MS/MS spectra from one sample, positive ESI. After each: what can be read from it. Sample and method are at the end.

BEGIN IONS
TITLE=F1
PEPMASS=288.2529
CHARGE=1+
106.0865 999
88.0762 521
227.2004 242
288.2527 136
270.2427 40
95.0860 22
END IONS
Lauryl diethanolamide, CCCCCCCCCCCC(=O)N(CCO)CCO or a close isomer (C16H33NO3, [M+H]+). Class: Fatty Acyls. Confidence 0.99. Observed at 9.8 min.
Structure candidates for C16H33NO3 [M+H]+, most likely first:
  Lauryl diethanolamide, CCCCCCCCCCCC(=O)N(CCO)CCO 0.16
  other 0.84
Fragment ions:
  88.0762 = C4H10NO+
  106.0865 = C4H12NO2+ (loss of C12H22O)
  227.2004 = C14H27O2+ (loss of C2H7NO)
  270.2427 = C16H32NO2+ (loss of H2O)
  288.2527 = C16H34NO3+ (precursor)

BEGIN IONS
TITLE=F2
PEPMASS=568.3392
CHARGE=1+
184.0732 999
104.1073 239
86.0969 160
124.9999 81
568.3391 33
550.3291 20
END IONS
Lipid: LPC 22:6 (C30H50NO7P, [M+H]+). Observed at 10.1 min.
Fragment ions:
  86.0969 = C5H12N+
  104.1073 = C5H14NO+
  124.9999 = C2H6O4P+
  184.0732 = C5H15NO4P+
  568.3391 = C30H51NO7P+ (precursor)

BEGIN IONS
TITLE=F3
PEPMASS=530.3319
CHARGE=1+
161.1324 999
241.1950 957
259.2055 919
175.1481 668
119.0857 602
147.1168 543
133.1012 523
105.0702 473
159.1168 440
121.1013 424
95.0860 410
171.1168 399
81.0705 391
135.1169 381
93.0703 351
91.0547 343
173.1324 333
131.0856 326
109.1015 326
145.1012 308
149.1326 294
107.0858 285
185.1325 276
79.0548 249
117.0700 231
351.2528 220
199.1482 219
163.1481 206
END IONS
Ion C27H48NO9+, likely [M+NH4]+ of C27H44O9; structure open. Confidence 0.97. Observed at 9.9 min.
Fragment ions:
  79.0548 = C6H7+
  81.0705 = C6H9+
  91.0547 = C7H7+
  93.0703 = C7H9+
  95.0860 = C7H11+
  105.0702 = C8H9+
  107.0858 = C8H11+
  109.1015 = C8H13+
  117.0700 = C9H9+
  119.0857 = C9H11+
  121.1013 = C9H13+
  131.0856 = C10H11+
  133.1012 = C10H13+
  135.1169 = C10H15+
  145.1012 = C11H13+
  147.1168 = C11H15+
  149.1326 = C11H17+
  159.1168 = C12H15+
  161.1324 = C12H17+
  163.1481 = C12H19+
  171.1168 = C13H15+
  173.1324 = C13H17+
  175.1481 = C13H19+
  185.1325 = C14H17+
  199.1482 = C15H19+
  241.1950 = C18H25+
  259.2055 = C18H27O+
  351.2528 = C21H35O4+ (loss of C6H13NO5)

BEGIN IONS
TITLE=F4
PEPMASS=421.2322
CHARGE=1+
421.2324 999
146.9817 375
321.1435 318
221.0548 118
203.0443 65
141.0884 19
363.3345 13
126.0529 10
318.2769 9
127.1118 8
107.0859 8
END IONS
Ion C18H39NaO7P+, likely [M+Na]+ of C18H39O7P; structure open. Class: Organic phosphoric acids and derivatives. Confidence 1.00. Observed at 10.3 min.
Structure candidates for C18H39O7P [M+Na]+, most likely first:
  Tri(butoxyethyl)phosphate, CCCCOCCOP(=O)(OCCOCCCC)OCCOCCCC 0.17
  other 0.83
Fragment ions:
  141.0884 = C6H14NaO2+
  146.9817 = C2H5NaO4P+
  203.0443 = C6H13NaO4P+
  221.0548 = C6H15NaO5P+
  321.1435 = C12H27NaO6P+ (loss of C6H12O)
  421.2324 = C18H39NaO7P+ (precursor)

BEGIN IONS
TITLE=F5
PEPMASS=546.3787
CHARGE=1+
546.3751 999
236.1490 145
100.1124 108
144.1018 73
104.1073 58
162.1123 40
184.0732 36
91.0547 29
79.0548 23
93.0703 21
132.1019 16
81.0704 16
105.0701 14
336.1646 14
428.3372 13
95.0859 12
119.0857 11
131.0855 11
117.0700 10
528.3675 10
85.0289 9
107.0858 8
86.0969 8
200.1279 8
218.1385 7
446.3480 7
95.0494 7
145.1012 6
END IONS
Lipid: LDGTS 22:6 (C32H51NO6, [M+H]+). Observed at 10.1 min.
Fragment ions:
  79.0548 = C6H7+
  81.0704 = C6H9+
  85.0289 = C4H5O2+
  91.0547 = C7H7+
  93.0703 = C7H9+
  95.0494 = C6H7O+
  95.0859 = C7H11+
  100.1124 = C6H14N+
  105.0701 = C8H9+
  107.0858 = C8H11+
  117.0700 = C9H9+
  119.0857 = C9H11+
  131.0855 = C10H11+
  132.1019 = C6H14NO2+
  144.1018 = C7H14NO2+
  145.1012 = C11H13+
  162.1123 = C7H16NO3+
  200.1279 = C10H18NO3+
  218.1385 = C10H20NO4+
  236.1490 = C10H22NO5+
  428.3372 = C24H46NO5+ (loss of C8H6O)
  446.3480 = C24H48NO6+ (loss of C8H4)
  546.3751 = C32H52NO6+ (precursor)

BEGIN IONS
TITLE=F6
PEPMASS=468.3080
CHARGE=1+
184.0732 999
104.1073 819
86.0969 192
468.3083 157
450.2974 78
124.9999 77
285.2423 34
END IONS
Fragments are those of a lysophosphatidylcholine. Mass fits LPC 14:0, C22H46NO7P, as [M+H]+. Observed at 9.8 min.
Fragment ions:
  86.0969 = C5H12N+
  104.1073 = C5H14NO+
  124.9999 = C2H6O4P+
  184.0732 = C5H15NO4P+
  450.2974 = C22H45NO6P+ (loss of H2O)
  468.3083 = C22H47NO7P+ (precursor)

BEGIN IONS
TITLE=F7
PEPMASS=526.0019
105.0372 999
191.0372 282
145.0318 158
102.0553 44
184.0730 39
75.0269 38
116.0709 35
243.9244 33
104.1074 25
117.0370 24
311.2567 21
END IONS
No annotation. Observed at 10.1 min.

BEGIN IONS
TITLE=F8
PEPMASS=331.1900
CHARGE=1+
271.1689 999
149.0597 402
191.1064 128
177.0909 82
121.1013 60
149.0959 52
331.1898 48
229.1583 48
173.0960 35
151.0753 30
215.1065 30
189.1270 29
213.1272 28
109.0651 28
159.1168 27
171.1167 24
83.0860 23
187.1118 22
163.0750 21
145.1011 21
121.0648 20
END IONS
Composition C20H27O4+; not identified further. Confidence 1.00. Observed at 10.3 min.
Fragment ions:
  121.1013 = C9H13+
  149.0597 = C9H9O2+ (loss of C11H18O2)
  149.0959 = C10H13O+ (loss of C10H14O3)
  177.0909 = C11H13O2+ (loss of C9H14O2)
  191.1064 = C12H15O2+ (loss of C8H12O2)
  229.1583 = C16H21O+ (loss of C4H6O3)
  271.1689 = C18H23O2+ (loss of C2H4O2)
  331.1898 = C20H27O4+ (precursor)

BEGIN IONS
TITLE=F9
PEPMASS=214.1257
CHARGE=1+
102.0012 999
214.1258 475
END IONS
Octhilinone, CCCCCCCCn1sccc1=O; C11H19NOS, [M+H]+. No standard was run. Confidence 0.94. Observed at 9.6 min.
Structure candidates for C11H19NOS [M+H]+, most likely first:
  Octhilinone, CCCCCCCCn1sccc1=O 0.94
  other 0.06
Fragment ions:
  102.0012 = C3H4NOS+ (loss of C8H16)
  214.1258 = C11H20NOS+ (precursor)

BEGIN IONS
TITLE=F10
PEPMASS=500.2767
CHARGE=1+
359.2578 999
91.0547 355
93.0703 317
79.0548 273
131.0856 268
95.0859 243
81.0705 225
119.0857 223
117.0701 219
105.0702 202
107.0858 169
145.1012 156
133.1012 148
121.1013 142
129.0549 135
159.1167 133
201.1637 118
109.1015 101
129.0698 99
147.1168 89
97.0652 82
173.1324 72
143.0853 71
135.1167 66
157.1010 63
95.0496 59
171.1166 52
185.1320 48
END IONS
LPE 20:5, C25H42NO7P, [M+H]+; lysophosphatidylethanolamine by its class-specific fragments. Observed at 9.6 min.
Fragment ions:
  79.0548 = C6H7+
  81.0705 = C6H9+
  91.0547 = C7H7+
  93.0703 = C7H9+
  95.0496 = C6H7O+
  95.0859 = C7H11+
  97.0652 = C6H9O+
  105.0702 = C8H9+
  107.0858 = C8H11+
  109.1015 = C8H13+
  117.0701 = C9H9+
  119.0857 = C9H11+
  121.1013 = C9H13+
  129.0549 = C6H9O3+
  129.0698 = C10H9+
  131.0856 = C10H11+
  133.1012 = C10H13+
  135.1167 = C10H15+
  143.0853 = C11H11+
  145.1012 = C11H13+
  147.1168 = C11H15+
  157.1010 = C12H13+
  159.1167 = C12H15+
  171.1166 = C13H15+
  173.1324 = C13H17+
  185.1320 = C14H17+
  201.1637 = C15H21+
  359.2578 = C23H35O3+ (loss of C2H8NO4P)

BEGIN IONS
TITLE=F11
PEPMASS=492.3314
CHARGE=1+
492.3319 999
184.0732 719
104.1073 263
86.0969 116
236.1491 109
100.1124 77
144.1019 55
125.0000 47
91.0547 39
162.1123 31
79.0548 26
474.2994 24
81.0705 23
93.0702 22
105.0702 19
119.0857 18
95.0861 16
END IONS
[M+H]+ of LDGTS 18:5, C28H45NO6 (rule-based lipid annotation). Observed at 9.5 min.
Fragment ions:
  91.0547 = C7H7+
  100.1124 = C6H14N+
  144.1019 = C7H14NO2+
  162.1123 = C7H16NO3+
  236.1491 = C10H22NO5+
  492.3319 = C28H46NO6+ (precursor)

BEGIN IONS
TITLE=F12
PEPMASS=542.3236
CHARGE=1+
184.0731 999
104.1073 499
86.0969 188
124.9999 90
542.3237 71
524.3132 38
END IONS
[M+H]+ of LPC 20:5, C28H48NO7P (rule-based lipid annotation). Observed at 9.7 min.
Fragment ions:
  86.0969 = C5H12N+
  104.1073 = C5H14NO+
  124.9999 = C2H6O4P+
  184.0731 = C5H15NO4P+
  542.3237 = C28H49NO7P+ (precursor)

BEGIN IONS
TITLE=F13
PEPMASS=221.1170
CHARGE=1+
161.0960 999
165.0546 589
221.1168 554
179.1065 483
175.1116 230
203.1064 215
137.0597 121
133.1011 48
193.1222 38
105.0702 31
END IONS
Composition C13H17O3+; not identified further. Confidence 1.00. Observed at 10.3 min.
Fragment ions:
  133.1011 = C10H13+ (loss of C3H4O3)
  137.0597 = C8H9O2+ (loss of C5H8O)
  161.0960 = C11H13O+ (loss of C2H4O2)
  165.0546 = C9H9O3+ (loss of C4H8)
  175.1116 = C12H15O+ (loss of CH2O2)
  179.1065 = C11H15O2+ (loss of C2H2O)
  203.1064 = C13H15O2+ (loss of H2O)
  221.1168 = C13H17O3+ (precursor)

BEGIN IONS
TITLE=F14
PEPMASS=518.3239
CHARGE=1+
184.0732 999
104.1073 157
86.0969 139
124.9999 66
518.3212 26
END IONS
LPC 18:3, C26H48NO7P, [M+H]+; lysophosphatidylcholine by its class-specific fragments. Observed at 9.7 min.
Fragment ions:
  86.0969 = C5H12N+
  104.1073 = C5H14NO+
  124.9999 = C2H6O4P+
  184.0732 = C5H15NO4P+
  518.3212 = C26H49NO7P+ (precursor)

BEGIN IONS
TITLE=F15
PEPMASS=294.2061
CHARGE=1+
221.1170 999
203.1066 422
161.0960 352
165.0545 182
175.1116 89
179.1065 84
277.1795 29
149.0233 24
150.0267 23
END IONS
Composition C17H28NO3+; not identified further. Class: Benzene and substituted derivatives. Confidence 1.00. Observed at 10.3 min.
Fragment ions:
  161.0960 = C11H13O+ (loss of C6H15NO2)
  165.0545 = C9H9O3+ (loss of C8H19N)
  175.1116 = C12H15O+ (loss of C5H13NO2)
  179.1065 = C11H15O2+ (loss of C6H13NO)
  221.1170 = C13H17O3+ (loss of C4H11N)

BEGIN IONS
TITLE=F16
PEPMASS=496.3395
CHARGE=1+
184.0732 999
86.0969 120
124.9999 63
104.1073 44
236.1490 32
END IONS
[M+H]+ of LPC 16:0, C24H50NO7P (rule-based lipid annotation). Observed at 10.1 min.
Fragment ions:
  86.0969 = C5H12N+
  104.1073 = C5H14NO+
  124.9999 = C2H6O4P+
  184.0732 = C5H15NO4P+

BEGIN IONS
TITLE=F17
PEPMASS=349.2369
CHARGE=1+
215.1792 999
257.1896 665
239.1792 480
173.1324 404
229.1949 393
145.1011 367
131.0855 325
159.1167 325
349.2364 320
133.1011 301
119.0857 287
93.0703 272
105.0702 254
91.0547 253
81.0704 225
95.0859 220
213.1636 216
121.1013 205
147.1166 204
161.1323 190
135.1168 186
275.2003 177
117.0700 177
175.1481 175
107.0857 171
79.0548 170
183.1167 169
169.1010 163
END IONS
Composition C21H33O4+; not identified further. Confidence 1.00. Observed at 9.6 min.
Fragment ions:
  79.0548 = C6H7+
  81.0704 = C6H9+
  91.0547 = C7H7+
  93.0703 = C7H9+
  95.0859 = C7H11+
  105.0702 = C8H9+
  107.0857 = C8H11+
  117.0700 = C9H9+
  119.0857 = C9H11+
  121.1013 = C9H13+
  131.0855 = C10H11+
  133.1011 = C10H13+
  135.1168 = C10H15+
  145.1011 = C11H13+
  147.1166 = C11H15+
  159.1167 = C12H15+ (loss of C9H18O4)
  161.1323 = C12H17+ (loss of C9H16O4)
  169.1010 = C13H13+ (loss of C8H20O4)
  173.1324 = C13H17+ (loss of C8H16O4)
  175.1481 = C13H19+ (loss of C8H14O4)
  183.1167 = C14H15+ (loss of C7H18O4)
  213.1636 = C16H21+ (loss of C5H12O4)
  215.1792 = C16H23+ (loss of C5H10O4)
  229.1949 = C17H25+ (loss of C4H8O4)
  239.1792 = C18H23+ (loss of C3H10O4)
  257.1896 = C18H25O+ (loss of C3H8O3)
  275.2003 = C18H27O2+ (loss of C3H6O2)
  349.2364 = C21H33O4+ (precursor)

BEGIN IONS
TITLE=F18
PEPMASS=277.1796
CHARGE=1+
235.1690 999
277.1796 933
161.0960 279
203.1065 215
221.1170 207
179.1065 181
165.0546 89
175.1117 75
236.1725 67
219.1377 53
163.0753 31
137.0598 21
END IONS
Composition C17H25O3+; not identified further. Confidence 1.00. Observed at 10.4 min.
Fragment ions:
  161.0960 = C11H13O+ (loss of C6H12O2)
  165.0546 = C9H9O3+ (loss of C8H16)
  175.1117 = C12H15O+ (loss of C5H10O2)
  179.1065 = C11H15O2+ (loss of C6H10O)
  203.1065 = C13H15O2+ (loss of C4H10O)
  219.1377 = C14H19O2+ (loss of C3H6O)
  221.1170 = C13H17O3+ (loss of C4H8)
  235.1690 = C15H23O2+ (loss of C2H2O)
  277.1796 = C17H25O3+ (precursor)

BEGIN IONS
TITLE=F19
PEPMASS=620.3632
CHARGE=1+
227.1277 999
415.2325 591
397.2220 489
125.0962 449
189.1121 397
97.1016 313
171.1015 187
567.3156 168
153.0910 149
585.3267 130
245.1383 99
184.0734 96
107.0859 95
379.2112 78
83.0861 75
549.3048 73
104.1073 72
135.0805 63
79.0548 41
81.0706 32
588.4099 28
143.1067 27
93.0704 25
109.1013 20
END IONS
Best ion formula, uncertain: C30H54NO12+. Observed at 9.6 min.
Fragment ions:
  79.0548 = C6H7+
  83.0861 = C6H11+
  97.1016 = C7H13+
  107.0859 = C8H11+
  125.0962 = C8H13O+
  135.0805 = C9H11O+
  153.0910 = C9H13O2+
  171.1015 = C9H15O3+
  189.1121 = C9H17O4+
  227.1277 = C12H19O4+
  245.1383 = C12H21O5+
  397.2220 = C21H33O7+
  415.2325 = C21H35O8+
  567.3156 = C30H47O10+ (loss of 2 H2O + NH3)
  585.3267 = C30H49O11+ (loss of H2O + NH3)

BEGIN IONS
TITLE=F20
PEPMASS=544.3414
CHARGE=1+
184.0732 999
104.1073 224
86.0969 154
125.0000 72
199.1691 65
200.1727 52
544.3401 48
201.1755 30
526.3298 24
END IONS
lysophosphatidylcholine; LPC 20:4; C28H50NO7P; [M+H]+. The chain is known only by its carbons and double bonds. Observed at 10.0 min.
Fragment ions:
  86.0969 = C5H12N+
  104.1073 = C5H14NO+
  125.0000 = C2H6O4P+
  184.0732 = C5H15NO4P+
  199.1691 = C12H23O2+
  544.3401 = C28H51NO7P+ (precursor)

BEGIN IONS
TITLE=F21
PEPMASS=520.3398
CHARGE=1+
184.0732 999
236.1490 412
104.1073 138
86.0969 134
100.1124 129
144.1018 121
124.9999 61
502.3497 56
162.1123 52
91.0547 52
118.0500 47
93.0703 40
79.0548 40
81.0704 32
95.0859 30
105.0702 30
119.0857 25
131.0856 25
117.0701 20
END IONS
Level 3: LPC 18:2 | C26H50NO7P | [M+H]+. Observed at 9.9 min.
Fragment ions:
  79.0548 = C6H7+
  86.0969 = C5H12N+
  91.0547 = C7H7+
  93.0703 = C7H9+
  100.1124 = C6H14N+
  104.1073 = C5H14NO+
  118.0500 = C4H8NO3+
  124.9999 = C2H6O4P+
  144.1018 = C7H14NO2+
  162.1123 = C7H16NO3+
  184.0732 = C5H15NO4P+

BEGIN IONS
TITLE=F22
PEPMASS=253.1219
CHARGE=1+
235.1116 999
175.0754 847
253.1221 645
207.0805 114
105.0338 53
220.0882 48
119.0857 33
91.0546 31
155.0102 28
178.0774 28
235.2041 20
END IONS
Ion C17H17O2+, likely [M+H]+ of C17H16O2; structure open. Confidence 0.99. Observed at 9.7 min.
Fragment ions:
  105.0338 = C7H5O+ (loss of C10H12O)
  175.0754 = C11H11O2+ (loss of C6H6)
  207.0805 = C15H11O+ (loss of C2H6O)
  235.1116 = C17H15O+ (loss of H2O)
  253.1221 = C17H17O2+ (precursor)

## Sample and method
Source given for the study: environmental samples
Mass spectrometer: Q Exactive
Preparation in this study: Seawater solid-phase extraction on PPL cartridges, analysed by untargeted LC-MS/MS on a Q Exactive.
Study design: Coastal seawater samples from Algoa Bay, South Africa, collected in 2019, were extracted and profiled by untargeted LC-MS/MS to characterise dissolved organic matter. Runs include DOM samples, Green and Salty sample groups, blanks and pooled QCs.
Material: coastal sea water DOM
Extract: PPL solid-phase extraction
Title: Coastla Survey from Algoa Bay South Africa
